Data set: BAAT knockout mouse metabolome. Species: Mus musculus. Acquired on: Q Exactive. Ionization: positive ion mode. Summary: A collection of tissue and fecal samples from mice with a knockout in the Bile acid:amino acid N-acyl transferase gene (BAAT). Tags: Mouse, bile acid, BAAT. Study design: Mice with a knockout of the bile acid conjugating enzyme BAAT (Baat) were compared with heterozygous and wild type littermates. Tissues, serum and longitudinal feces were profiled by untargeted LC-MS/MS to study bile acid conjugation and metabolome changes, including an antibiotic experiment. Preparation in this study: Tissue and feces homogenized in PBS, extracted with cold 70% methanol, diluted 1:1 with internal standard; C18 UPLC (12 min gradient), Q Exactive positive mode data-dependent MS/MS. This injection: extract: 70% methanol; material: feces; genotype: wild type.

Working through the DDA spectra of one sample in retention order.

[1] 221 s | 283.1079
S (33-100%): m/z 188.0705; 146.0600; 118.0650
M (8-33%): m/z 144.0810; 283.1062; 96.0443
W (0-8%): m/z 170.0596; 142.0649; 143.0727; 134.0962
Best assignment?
The ion is C16H15N2O3+.
Chance of each structure for C16H15N2O3 [M]+: O=C(O)C(Cc1c[nH]c2ccccc12)[n+]1cccc(O)c1 (in silico) (23%); other (77%)

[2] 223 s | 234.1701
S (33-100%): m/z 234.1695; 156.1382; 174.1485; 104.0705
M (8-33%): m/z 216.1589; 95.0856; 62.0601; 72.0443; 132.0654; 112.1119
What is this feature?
Ion C11H24NO4+, likely [M+H]+ of C11H23NO4; structure open.
Chance of each structure for C11H23NO4 [M+H]+: CCCCCC(O)C(CC(=O)O)NCCO (in silico) (10%); other (90%)

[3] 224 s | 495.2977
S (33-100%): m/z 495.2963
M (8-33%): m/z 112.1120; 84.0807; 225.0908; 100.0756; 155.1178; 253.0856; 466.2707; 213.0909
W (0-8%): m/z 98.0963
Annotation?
Ion C28H39N4O4+, likely [M+H]+ of C28H38N4O4; structure open. Likely class: Macrolactams.
Chance of each structure for C28H38N4O4 [M+H]+: O=C1CC2NCCCNCCCCN(CCCN1)C(=O)CCc1ccc(O)c(c1)Oc1ccc2cc1 (in silico) (17%); O=C1CC2NCCCNCCCCN(CCCN1)C(=O)C(Cc1ccc(O)cc1)c1cc2ccc1O (in silico) (3%); other (80%)

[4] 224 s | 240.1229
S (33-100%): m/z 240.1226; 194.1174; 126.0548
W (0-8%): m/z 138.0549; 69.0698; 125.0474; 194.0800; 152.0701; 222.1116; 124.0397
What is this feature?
Ion C12H18NO4+, likely [M+H]+ of C12H17NO4; structure open. Likely class: Carboxylic acids and derivatives.
Chance of each structure for C12H17NO4 [M+H]+: Cc1c(O)c(=O)ccn1C(CC(C)C)C(=O)O (14%); Cc1cc(O)cc(=O)n1C(CC(C)C)C(=O)O (10%); CCC(C)C(C(=O)O)n1ccc(=O)c(O)c1C (4%); other (72%)

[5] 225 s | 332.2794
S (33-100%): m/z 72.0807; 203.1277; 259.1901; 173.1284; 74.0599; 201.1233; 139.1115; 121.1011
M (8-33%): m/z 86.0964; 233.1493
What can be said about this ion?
The ion is C18H38NO4+. Likely class: Fatty Acyls.

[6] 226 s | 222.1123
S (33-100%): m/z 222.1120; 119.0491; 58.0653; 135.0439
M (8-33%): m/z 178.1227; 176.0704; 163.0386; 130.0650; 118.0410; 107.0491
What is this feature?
The ion is C12H16NO3+.

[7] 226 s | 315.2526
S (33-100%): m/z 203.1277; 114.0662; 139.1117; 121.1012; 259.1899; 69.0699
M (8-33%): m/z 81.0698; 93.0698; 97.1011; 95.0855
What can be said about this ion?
C18H34O4, seen as [M+H]+. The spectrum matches Dibutyl sebacate, CCCCOC(=O)CCCCCCCCC(=O)OCCCC (MSI level 2). Compound class: Lipids and lipid-like molecules > Fatty Acyls.

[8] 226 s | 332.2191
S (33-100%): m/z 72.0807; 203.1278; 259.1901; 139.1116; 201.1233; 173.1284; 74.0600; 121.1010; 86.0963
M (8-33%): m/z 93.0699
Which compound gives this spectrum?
Ion C15H30N3O5+, likely [M+H]+ of C15H29N3O5; structure open.
Chance of each structure for C15H29N3O5 [M+H]+: Thr-Val-Ile, CCC(C)C(NC(=O)C(NC(=O)C(N)C(C)O)C(C)C)C(=O)O (21%); Thr-Val-Leu, CC(C)CC(NC(=O)C(NC(=O)C(N)C(C)O)C(C)C)C(=O)O (17%); other (62%)

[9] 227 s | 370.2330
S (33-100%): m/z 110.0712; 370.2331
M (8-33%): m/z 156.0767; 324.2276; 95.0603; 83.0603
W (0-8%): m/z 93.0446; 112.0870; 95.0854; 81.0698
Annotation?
Ion formula probably C18H32N3O5+. Likely class: Carboxylic acids and derivatives.

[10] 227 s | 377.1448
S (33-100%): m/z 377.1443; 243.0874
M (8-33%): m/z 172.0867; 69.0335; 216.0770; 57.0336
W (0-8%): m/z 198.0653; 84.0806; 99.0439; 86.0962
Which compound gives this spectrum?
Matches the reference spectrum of Riboflavin. Formula C17H20N4O6, ion [M+H]+, structure Cc1cc2nc3c(=O)[nH]c(=O)nc-3n(CC(O)C(O)C(O)CO)c2cc1C. Class: Organoheterocyclic compounds / Pteridines and derivatives.

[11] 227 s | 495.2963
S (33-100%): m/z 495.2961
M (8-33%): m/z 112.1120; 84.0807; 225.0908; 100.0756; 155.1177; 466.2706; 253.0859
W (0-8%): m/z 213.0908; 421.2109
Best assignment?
Ion C28H39N4O4+, likely [M+H]+ of C28H38N4O4; structure open. Likely class: Macrolactams.
Chance of each structure for C28H38N4O4 [M+H]+: O=C1CC2NCCCNCCCCN(CCCN1)C(=O)CCc1ccc(O)c(c1)Oc1ccc2cc1 (in silico) (17%); O=C1CC2NCCCNCCCCN(CCCN1)C(=O)C(Cc1ccc(O)cc1)c1cc2ccc1O (in silico) (3%); other (80%)

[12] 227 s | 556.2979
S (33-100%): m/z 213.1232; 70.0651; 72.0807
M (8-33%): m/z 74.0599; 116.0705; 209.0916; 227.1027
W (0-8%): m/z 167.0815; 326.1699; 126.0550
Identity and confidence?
Ion C25H42N5O9+, likely [M+H]+ of C25H41N5O9; structure open. Likely class: Polypeptides.
Chance of each structure for C25H41N5O9 [M+H]+: CC(=O)NC(C(=O)NC(C(=O)NC(C(=O)N1CCCC1C(=O)N1CCCC1C(=O)O)C(C)C)C(C)O)C(C)O (in silico) (20%); other (80%)

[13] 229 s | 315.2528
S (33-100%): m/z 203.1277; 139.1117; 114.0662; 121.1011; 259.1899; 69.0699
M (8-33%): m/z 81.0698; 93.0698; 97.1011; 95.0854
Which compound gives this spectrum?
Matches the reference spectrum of Dibutyl sebacate. Formula C18H34O4, ion [M+H]+, structure CCCCOC(=O)CCCCCCCCC(=O)OCCCC. Compound class: Lipids and lipid-like molecules / Fatty Acyls.

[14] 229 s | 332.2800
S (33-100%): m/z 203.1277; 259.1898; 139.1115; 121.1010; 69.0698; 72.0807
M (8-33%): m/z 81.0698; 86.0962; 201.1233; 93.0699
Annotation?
The ion is C18H38NO4+. Likely class: Fatty Acyls.

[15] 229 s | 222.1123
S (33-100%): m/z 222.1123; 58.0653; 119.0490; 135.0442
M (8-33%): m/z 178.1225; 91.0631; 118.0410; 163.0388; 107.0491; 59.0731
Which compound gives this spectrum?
The ion is C12H16NO3+.

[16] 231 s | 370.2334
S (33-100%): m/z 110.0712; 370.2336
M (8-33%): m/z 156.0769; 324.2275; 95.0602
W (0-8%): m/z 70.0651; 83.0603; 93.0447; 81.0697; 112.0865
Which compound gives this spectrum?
Ion formula probably C18H32N3O5+. Likely class: Carboxylic acids and derivatives.

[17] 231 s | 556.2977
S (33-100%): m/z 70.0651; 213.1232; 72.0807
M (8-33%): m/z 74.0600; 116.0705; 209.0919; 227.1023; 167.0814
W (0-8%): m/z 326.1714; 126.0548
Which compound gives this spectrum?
Ion C25H42N5O9+, likely [M+H]+ of C25H41N5O9; structure open. Likely class: Polypeptides.
Chance of each structure for C25H41N5O9 [M+H]+: CC(=O)NC(C(=O)NC(C(=O)NC(C(=O)N1CCCC1C(=O)N1CCCC1C(=O)O)C(C)C)C(C)O)C(C)O (in silico) (20%); other (80%)

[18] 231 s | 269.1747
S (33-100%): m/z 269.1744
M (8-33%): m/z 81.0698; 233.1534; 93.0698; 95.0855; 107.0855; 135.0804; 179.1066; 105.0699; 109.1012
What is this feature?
The ion is C15H25O4+.
Chance of each structure for C15H24O4 [M+H]+: CC1CCC2C(C)COC3OC4(C)CCC1C32OO4 (7%); Deoxydihydro-artemisinin, CC1CCC2C(C)C(O)OC3OC4(C)CCC1C32O4 (6%); other (87%)

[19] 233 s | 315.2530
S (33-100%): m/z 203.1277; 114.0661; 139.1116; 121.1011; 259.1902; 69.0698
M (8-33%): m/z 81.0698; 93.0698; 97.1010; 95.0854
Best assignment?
C18H34O4, seen as [M+H]+. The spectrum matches Dibutyl sebacate, CCCCOC(=O)CCCCCCCCC(=O)OCCCC (MSI level 2). Class: Fatty Acyls.

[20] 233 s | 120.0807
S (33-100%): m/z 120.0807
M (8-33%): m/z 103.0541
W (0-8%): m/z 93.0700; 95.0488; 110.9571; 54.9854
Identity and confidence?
The ion is C8H10N+.

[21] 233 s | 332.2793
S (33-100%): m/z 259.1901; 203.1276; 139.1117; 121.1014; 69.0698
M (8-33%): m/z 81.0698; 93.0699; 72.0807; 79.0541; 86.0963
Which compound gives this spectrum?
The ion is C18H38NO4+. Likely class: Fatty Acyls.

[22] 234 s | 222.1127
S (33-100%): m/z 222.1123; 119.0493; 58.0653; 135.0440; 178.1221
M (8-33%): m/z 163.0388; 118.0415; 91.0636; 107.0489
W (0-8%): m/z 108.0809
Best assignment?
The ion is C12H16NO3+.

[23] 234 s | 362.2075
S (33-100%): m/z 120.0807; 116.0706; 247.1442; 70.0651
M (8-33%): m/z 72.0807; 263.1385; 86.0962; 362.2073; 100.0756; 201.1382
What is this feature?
Ion C19H28N3O4+, likely [M+H]+ of C19H27N3O4; structure open. Likely class: Carboxylic acids and derivatives.
Chance of each structure for C19H27N3O4 [M+H]+: NCCCCC(=O)NC(Cc1ccccc1)C(=O)N1CCCC1C(=O)O (in silico) (17%); Val-Phe-Pro, CC(C)C(N)C(=O)NC(Cc1ccccc1)C(=O)N1CCCC1C(=O)O (4%); other (79%)

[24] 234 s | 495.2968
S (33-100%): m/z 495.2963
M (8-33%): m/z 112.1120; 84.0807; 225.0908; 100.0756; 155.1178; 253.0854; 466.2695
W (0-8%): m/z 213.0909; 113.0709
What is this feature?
Ion C28H39N4O4+, likely [M+H]+ of C28H38N4O4; structure open. Likely class: Macrolactams.
Chance of each structure for C28H38N4O4 [M+H]+: O=C1CC2NCCCNCCCCN(CCCN1)C(=O)CCc1ccc(O)c(c1)Oc1ccc2cc1 (in silico) (17%); O=C1CC2NCCCNCCCCN(CCCN1)C(=O)C(Cc1ccc(O)cc1)c1cc2ccc1O (in silico) (3%); other (80%)

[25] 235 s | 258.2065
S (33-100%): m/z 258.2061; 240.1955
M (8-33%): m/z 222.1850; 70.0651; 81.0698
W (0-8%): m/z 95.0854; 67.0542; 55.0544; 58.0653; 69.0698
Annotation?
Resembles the [M+H]+ spectrum of swainsonine (OC1CN2CCCC(O)C2C1O, m/z 174.1125); the precursor differs by +C6H12. So [M+H]+ of C14H27NO3. The link is tentative.

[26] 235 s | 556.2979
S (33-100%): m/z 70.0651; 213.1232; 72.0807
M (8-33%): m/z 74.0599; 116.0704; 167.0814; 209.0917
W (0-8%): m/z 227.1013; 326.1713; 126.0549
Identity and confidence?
Ion C25H42N5O9+, likely [M+H]+ of C25H41N5O9; structure open. Likely class: Polypeptides.
Chance of each structure for C25H41N5O9 [M+H]+: CC(=O)NC(C(=O)NC(C(=O)NC(C(=O)N1CCCC1C(=O)N1CCCC1C(=O)O)C(C)C)C(C)O)C(C)O (in silico) (20%); other (80%)

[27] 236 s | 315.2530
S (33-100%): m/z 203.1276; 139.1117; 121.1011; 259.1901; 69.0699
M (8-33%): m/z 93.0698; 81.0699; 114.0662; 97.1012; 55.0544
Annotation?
Level 2: Dibutyl sebacate | C18H34O4 | [M+H]+ | CCCCOC(=O)CCCCCCCCC(=O)OCCCC. Belongs to Lipids and lipid-like molecules / Fatty Acyls.

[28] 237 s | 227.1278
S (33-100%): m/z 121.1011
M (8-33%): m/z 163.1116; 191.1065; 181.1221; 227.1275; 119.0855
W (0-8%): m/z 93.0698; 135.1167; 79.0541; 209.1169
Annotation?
The ion is C12H19O4+.

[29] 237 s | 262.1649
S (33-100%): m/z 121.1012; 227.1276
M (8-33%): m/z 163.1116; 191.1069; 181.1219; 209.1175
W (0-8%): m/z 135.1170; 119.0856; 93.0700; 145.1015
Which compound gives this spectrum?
The ion is C12H24NO5+.

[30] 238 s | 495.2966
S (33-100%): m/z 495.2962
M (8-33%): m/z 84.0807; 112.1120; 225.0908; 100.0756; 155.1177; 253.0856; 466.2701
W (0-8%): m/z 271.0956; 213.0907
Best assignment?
Ion C28H39N4O4+, likely [M+H]+ of C28H38N4O4; structure open. Likely class: Macrolactams.
Chance of each structure for C28H38N4O4 [M+H]+: O=C1CC2NCCCNCCCCN(CCCN1)C(=O)CCc1ccc(O)c(c1)Oc1ccc2cc1 (in silico) (17%); O=C1CC2NCCCNCCCCN(CCCN1)C(=O)C(Cc1ccc(O)cc1)c1cc2ccc1O (in silico) (3%); other (80%)

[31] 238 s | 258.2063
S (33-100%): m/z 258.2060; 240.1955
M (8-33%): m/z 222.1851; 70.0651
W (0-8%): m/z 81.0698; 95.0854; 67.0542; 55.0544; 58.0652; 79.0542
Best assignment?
Ion C14H28NO3+, likely [M+H]+ of C14H27NO3; structure open. Likely class: Fatty Acyls.
Chance of each structure for C14H27NO3 [M+H]+: CC1NC(CCCCCCCC(=O)O)CCC1O (46%); other (54%)

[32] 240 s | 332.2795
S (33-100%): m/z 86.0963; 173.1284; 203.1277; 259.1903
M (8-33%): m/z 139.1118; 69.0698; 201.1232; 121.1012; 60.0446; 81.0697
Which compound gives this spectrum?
The ion is C18H38NO4+. Likely class: Fatty Acyls.

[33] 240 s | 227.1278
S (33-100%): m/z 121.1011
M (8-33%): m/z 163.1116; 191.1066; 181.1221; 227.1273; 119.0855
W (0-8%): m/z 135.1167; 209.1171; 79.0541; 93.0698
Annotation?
The ion is C12H19O4+.

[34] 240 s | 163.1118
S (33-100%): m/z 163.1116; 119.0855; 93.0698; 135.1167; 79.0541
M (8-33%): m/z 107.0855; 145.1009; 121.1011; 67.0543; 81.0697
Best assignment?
The ion is C11H15O+.

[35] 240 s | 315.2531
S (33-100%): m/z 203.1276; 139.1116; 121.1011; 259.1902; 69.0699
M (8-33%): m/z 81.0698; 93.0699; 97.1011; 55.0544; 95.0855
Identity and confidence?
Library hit: Dibutyl sebacate; C18H34O4; [M+H]+; CCCCOC(=O)CCCCCCCCC(=O)OCCCC. Compound class: Lipids and lipid-like molecules / Fatty Acyls.

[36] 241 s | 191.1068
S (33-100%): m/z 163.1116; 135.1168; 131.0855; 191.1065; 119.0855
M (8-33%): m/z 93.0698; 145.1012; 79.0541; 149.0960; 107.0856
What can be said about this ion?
The ion is C12H15O2+.

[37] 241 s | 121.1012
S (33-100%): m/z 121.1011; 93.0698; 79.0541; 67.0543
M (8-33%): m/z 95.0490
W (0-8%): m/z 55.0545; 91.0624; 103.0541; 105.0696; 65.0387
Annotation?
The ion is C9H13+.

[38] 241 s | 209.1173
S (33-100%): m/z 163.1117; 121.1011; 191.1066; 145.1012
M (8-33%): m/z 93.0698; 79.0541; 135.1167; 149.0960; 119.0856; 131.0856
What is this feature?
The ion is C12H17O3+.
